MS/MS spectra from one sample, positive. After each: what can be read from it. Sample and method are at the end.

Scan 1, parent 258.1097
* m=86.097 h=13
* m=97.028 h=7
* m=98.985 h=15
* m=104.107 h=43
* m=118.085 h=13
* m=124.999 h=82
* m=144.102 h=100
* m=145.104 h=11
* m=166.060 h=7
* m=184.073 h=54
Composition C8H21NO6P+; not identified further. Likely class: Glycerophospholipids. (p = 1.00). Elutes at 0.3 min.
Peak formulas, by exact mass: 184.073 C5H15NO4P+ (loss of C3H6O2) | 144.102 C7H14NO2+ | 124.999 C2H6O4P+ | 104.107 C5H14NO+ | 98.985 H4O4P+ | 97.028 C5H5O2+ | 86.097 C5H12N+

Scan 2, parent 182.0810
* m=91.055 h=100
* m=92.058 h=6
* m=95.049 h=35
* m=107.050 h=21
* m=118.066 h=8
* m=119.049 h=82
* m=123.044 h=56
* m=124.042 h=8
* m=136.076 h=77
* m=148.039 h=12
Neutral formula C9H11NO3 ([M+H]+); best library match Tyrosine, SMILES NC(Cc1ccc(O)cc1)C(=O)O. Regioisomers cannot be ruled out by MS2. Belongs to Carboxylic acids and derivatives. Elutes at 0.4 min.
Peak formulas, by exact mass: 136.076 C8H10NO+ tyrosine immonium | 123.044 C7H7O2+ (loss of C2H5NO) | 119.049 C8H7O+ (loss of CH5NO2) | 107.050 C7H7O+ hydroxybenzyl | 95.049 C6H7O+ (loss of C3H5NO2) | 91.055 C7H7+ benzyl/tropylium

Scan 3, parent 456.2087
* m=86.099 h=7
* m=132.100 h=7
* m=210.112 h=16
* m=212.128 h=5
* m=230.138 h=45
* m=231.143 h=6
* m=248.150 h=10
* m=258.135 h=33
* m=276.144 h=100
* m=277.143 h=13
Ion C18H34NO12+, likely [M+H]+ of C18H33NO12; structure open. (p = 0.97). Elutes at 0.4 min.
Candidates for C18H33NO12 [M+H]+, with the chance of each: CC(C)CC(NCC1(O)OCC(O)C(OC2OC(CO)C(O)C(O)C2O)C1O)C(=O)O: 23% | CC(C)CC(NCC1(O)OC(CO)C(OC2OC(CO)C(O)C(O)C2O)C1O)C(=O)O: 13% | other: 64%
Peak formulas, by exact mass: 277.143 C16H21O4+ | 276.144 C12H22NO6+ | 230.138 C11H20NO4+ | 212.128 C11H18NO3+ | 210.112 C11H16NO3+

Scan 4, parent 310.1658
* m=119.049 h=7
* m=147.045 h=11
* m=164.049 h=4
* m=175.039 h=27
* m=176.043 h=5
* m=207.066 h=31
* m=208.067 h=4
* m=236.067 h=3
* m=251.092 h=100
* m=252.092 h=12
[M]+ of Sinapine (C16H24NO5); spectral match. COc1cc(C=CC(=O)OCC[N+](C)(C)C)cc(OC)c1O. Elutes at 3.1 min.
Peak formulas, by exact mass: 251.092 C13H15O5+ (loss of C3H9N) | 207.066 C11H11O4+ | 119.049 C8H7O+

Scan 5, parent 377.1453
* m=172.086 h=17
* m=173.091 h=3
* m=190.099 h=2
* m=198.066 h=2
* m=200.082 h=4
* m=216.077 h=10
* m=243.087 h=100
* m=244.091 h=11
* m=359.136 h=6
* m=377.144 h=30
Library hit: Riboflavin; C17H20N4O6; [M+H]+; c1(C)cc2c(cc1C)nc1c(=O)[nH]c(=O)nc-1n2CC(O)C(O)C(O)CO. Elutes at 3.3 min.
Peak formulas, by exact mass: 377.144 precursor | 359.136 C17H19N4O5+ (loss of H2O) | 200.082 C11H10N3O+ | 198.066 C11H8N3O+ | 172.086 C10H10N3+

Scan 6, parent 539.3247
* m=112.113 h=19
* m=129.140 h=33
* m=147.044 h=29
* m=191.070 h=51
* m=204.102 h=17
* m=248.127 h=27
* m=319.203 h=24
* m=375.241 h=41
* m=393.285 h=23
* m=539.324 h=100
Ion C30H43N4O5+, likely [M+H]+ of C30H42N4O5; structure open. (p = 0.99). Elutes at 3.5 min.
Candidates for C30H42N4O5 [M+H]+, with the chance of each: COc1ccc(C=CC(=O)N2CCCCNCCCNC(c3ccc(O)cc3)CC(=O)NCCC2)cc1OC (in silico): 13% | other: 87%
Peak formulas, by exact mass: 539.324 precursor | 393.285 C21H37N4O3+ | 375.241 C22H33NO4+• | 319.203 C21H25N3+• | 248.127 C14H18NO3+ | 204.102 C12H14NO2+ | 191.070 C11H11O3+ | 147.044 C9H7O2+

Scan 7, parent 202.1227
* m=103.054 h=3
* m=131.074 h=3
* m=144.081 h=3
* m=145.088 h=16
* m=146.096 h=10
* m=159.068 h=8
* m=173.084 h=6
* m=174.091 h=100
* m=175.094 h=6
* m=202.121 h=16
Ion C13H16NO+, likely [M+H]+ of C13H15NO; structure open. Likely class: Quinolines and derivatives. (p = 0.92). Elutes at 3.8 min.
Candidates for C13H15NO [M+H]+, with the chance of each: 6-ethoxy-2,4-dimethylquinoline, CCOc1ccc2nc(C)cc(C)c2c1: 56% | other: 44%
Peak formulas, by exact mass: 202.121 precursor | 174.091 C11H12NO+ (loss of C2H4) | 146.096 C10H12N+ (loss of C3H4O) | 145.088 C10H11N+•

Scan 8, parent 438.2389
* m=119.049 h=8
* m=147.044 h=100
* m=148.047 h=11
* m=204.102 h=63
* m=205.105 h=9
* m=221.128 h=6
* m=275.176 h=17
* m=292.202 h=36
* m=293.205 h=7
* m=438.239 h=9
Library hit: Dicoumaroyl Spermidine; C25H31N3O4; [M+H]+; O=C(C=Cc1ccc(O)cc1)NCCCCNCCCNC(=O)C=Cc1ccc(O)cc1. Class: Benzenoids > Benzene and substituted derivatives. Elutes at 3.8 min.
Peak formulas, by exact mass: 438.239 precursor | 292.202 C16H26N3O2+ | 275.176 C16H23N2O2+ | 221.128 C12H17N2O2+ | 204.102 C12H14NO2+ | 147.044 C9H7O2+ coumaroyl acylium | 119.049 C8H7O+

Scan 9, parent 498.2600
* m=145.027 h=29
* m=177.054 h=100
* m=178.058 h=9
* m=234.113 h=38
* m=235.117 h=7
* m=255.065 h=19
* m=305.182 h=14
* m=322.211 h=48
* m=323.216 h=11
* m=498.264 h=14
C27H35N3O6, seen as [M+H]+. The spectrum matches Di-feruloyl-spermidine, O=C(C=Cc1ccc(O)c(OC)c1)NCCCNCCCCNC(=O)C=Cc1ccc(O)c(OC)c1 (MSI level 2). Elutes at 3.9 min.
Peak formulas, by exact mass: 498.264 precursor | 234.113 C13H16NO3+ | 177.054 C10H9O3+ feruloyl acylium

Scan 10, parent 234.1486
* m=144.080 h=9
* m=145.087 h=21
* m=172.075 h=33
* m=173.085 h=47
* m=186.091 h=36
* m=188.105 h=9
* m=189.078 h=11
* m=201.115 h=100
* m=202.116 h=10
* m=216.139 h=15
Composition C14H20NO2+; not identified further. Likely class: Indoles and derivatives. (p = 1.00). Elutes at 4.0 min.
Peak formulas, by exact mass: 216.139 C14H18NO+ (loss of H2O) | 201.115 C13H15NO+• | 186.091 C12H12NO+ (loss of C2H8O) | 172.075 C11H10NO+ (loss of C3H10O) | 144.080 C10H10N+ (loss of C4H10O2)

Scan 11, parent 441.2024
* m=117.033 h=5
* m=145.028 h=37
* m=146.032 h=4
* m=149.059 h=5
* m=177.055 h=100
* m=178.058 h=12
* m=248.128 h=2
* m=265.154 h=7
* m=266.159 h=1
[M+H]+, C24H28N2O6, COc1cc(C=CC(=O)NCCCCNC(=O)C=Cc2ccc(O)c(OC)c2)ccc1O, Diferuloyl putrescine [level 2]. Elutes at 4.6 min.
Peak formulas, by exact mass: 265.154 C14H21N2O3+ | 248.128 C14H18NO3+ | 177.055 C10H9O3+ feruloyl acylium | 149.059 C9H9O2+ | 145.028 C9H5O2+ | 117.033 C8H5O+

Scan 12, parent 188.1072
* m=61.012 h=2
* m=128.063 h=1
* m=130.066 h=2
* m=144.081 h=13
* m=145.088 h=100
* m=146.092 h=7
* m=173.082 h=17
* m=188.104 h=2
Ion C12H14NO+, likely [M+H]+ of C12H13NO; structure open. (p = 0.96). Elutes at 4.7 min.
Peak formulas, by exact mass: 145.088 C10H11N+• | 144.081 C10H10N+ (loss of C2H4O)

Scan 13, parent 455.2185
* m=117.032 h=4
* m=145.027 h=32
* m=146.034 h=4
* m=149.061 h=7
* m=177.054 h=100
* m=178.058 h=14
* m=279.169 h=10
Ion C25H31N2O6+, likely [M+H]+ of C25H30N2O6; structure open. Likely class: Cinnamic acids and derivatives. (p = 0.99). Elutes at 4.7 min.
Candidates for C25H30N2O6 [M+H]+, with the chance of each: COc1cc(C=CC(=O)NCCCCCNC(=O)C=Cc2ccc(O)c(OC)c2)ccc1O (in silico): 21% | other: 79%
Peak formulas, by exact mass: 279.169 C15H23N2O3+ | 177.054 C10H9O3+ | 149.061 C9H9O2+ | 145.027 C9H5O2+

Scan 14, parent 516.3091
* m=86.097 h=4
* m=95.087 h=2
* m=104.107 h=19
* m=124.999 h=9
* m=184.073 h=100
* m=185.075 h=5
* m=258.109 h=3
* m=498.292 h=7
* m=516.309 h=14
LPC 18:4, C26H46NO7P, [M+H]+; lysophosphatidylcholine by its class-specific fragments. Elutes at 6.2 min.
Peak formulas, by exact mass: 516.309 precursor | 184.073 C5H15NO4P+ | 104.107 C5H14NO+

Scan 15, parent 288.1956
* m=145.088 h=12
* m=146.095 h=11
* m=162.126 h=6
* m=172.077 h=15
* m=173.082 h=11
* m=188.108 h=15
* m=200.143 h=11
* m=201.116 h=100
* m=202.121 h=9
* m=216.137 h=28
Tentative composition C18H26NO2+. (p = 0.90). Elutes at 6.4 min.
Peak formulas, by exact mass: 201.116 C13H15NO+• | 200.143 C14H18N+ (loss of C4H8O2) | 172.077 C11H10NO+ | 145.088 C10H11N+•

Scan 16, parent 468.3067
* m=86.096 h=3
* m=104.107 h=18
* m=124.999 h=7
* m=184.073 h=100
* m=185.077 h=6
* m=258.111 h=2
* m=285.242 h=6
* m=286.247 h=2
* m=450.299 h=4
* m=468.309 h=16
lysophosphatidylcholine; LPC 14:0; C22H46NO7P; [M+H]+. The spectrum gives chain length, not branching or attachment site. Elutes at 6.4 min.
Peak formulas, by exact mass: 468.309 precursor | 450.299 C22H45NO6P+ (loss of H2O) | 285.242 C17H33O3+ | 184.073 C5H15NO4P+ | 124.999 C2H6O4P+ | 104.107 C5H14NO+

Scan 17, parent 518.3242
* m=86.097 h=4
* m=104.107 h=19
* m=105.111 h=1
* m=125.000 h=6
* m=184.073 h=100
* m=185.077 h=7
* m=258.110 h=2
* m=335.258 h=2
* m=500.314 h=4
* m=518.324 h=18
Level 3: LPC 18:3 | C26H48NO7P | [M+H]+. Elutes at 6.5 min.
Peak formulas, by exact mass: 518.324 precursor | 184.073 C5H15NO4P+ | 125.000 C2H6O4P+ | 104.107 C5H14NO+

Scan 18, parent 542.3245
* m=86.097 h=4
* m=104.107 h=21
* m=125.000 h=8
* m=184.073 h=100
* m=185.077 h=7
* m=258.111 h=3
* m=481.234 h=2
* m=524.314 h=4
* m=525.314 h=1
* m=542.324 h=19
Lipid: LPC 20:5 (C28H48NO7P, [M+H]+). Double-bond position and branching are not determined. Elutes at 6.5 min.
Peak formulas, by exact mass: 542.324 precursor | 184.073 C5H15NO4P+ | 125.000 C2H6O4P+ | 104.107 C5H14NO+ | 86.097 C5H12N+

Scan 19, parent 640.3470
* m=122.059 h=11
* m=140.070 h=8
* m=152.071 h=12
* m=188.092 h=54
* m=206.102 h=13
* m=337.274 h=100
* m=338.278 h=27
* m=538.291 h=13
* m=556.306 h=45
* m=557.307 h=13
Ion C29H55NO12P+, likely [M+H]+ of C29H54NO12P; structure open. Likely class: Glycerophospholipids. (p = 0.98). Elutes at 6.6 min.
Candidates for C29H54NO12P [M+H]+, with the chance of each: CCCCCC=CCC=CCCCCCCCC(=O)OCC(O)COP(=O)(O)OCCNCC1(O)OCC(O)C(O)C1O: 44% | CCCCCC=CCC=CCCCCCCCC(=O)OC(CO)COP(=O)(O)OCCNCC1(O)OCC(O)C(O)C1O: 27% | Hexosyl LPE 18:2, CCCCCC=CCC=CCCCCCCCC(=O)OC(CO)COP(=O)(O)OCCNC1OC(CO)C(O)C(O)C1O: 6% | other: 23%
Peak formulas, by exact mass: 556.306 C28H47NO8P+ (loss of CH8O4) | 538.291 C28H45NO7P+ | 337.274 C21H37O3+ | 206.102 C8H16NO5+ | 188.092 C8H14NO4+ | 152.071 C8H10NO2+ | 140.070 C7H10NO2+ | 122.059 C7H8NO+

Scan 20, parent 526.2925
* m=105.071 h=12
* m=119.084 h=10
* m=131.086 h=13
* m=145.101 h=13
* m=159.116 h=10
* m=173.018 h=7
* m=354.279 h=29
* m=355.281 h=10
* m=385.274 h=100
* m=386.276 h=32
Composition C27H45NO7P+; not identified further. (p = 1.00). Elutes at 6.8 min.
Peak formulas, by exact mass: 385.274 C25H37O3+ | 354.279 C24H36NO+ | 159.116 C12H15+ | 145.101 C11H13+ | 131.086 C10H11+

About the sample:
Source given for the study: food metagenome
Acquired on: maXis
Extract: ethanol
Method: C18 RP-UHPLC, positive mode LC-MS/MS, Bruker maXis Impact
Material: Grain_mixtures_zoo_foods_corn_base
Food description: Zeigler Crane maintenance
Title: GFOP - Food - Plate22 grain complex
MassIVE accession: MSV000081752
